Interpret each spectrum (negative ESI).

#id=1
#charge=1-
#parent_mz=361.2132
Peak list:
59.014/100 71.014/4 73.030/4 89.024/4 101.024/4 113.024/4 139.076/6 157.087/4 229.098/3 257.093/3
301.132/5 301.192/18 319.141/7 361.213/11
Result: Ion formula C20H29N2O4-; adduct and structure open. (p = 0.97). CE 27.5.
Peak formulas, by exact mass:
- m/z 361.213 precursor
- m/z 301.192 C18H25N2O2- (loss of C2H4O2)
- m/z 157.087 C8H13O3-
- m/z 139.076 C8H11O2-
- m/z 101.024 C4H5O3-
- m/z 73.030 C3H5O2-
- m/z 71.014 C3H3O2-
- m/z 59.014 C2H3O2-

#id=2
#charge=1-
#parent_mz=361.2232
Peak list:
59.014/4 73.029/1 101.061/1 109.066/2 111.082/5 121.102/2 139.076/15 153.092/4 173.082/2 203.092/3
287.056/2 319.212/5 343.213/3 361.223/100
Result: C18H33O7-; most likely C18H34O7 as [M-H]-. No structure assigned. (p = 0.74). CE 27.5.
Peak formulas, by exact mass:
- m/z 361.223 precursor
- m/z 343.213 C18H31O6- (loss of H2O)
- m/z 319.212 C16H31O6- (loss of C2H2O)
- m/z 203.092 C9H15O5- (loss of C9H18O2)
- m/z 173.082 C8H13O4- (loss of C10H20O3)
- m/z 153.092 C9H13O2-
- m/z 139.076 C8H11O2-
- m/z 121.102 C9H13-
- m/z 111.082 C7H11O-
- m/z 109.066 C7H9O-
- m/z 101.061 C5H9O2-
- m/z 73.029 C3H5O2-
- m/z 59.014 C2H3O2-

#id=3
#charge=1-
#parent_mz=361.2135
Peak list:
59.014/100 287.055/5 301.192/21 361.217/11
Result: Ion formula C20H29N2O4-; adduct and structure open. (p = 0.97). CE 27.5.
Peak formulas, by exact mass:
- m/z 361.217 precursor
- m/z 301.192 C18H25N2O2- (loss of C2H4O2)
- m/z 59.014 C2H3O2-

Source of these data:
Source given for the study: Selaginella moellendorffii
MS platform: Q Exactive
Project: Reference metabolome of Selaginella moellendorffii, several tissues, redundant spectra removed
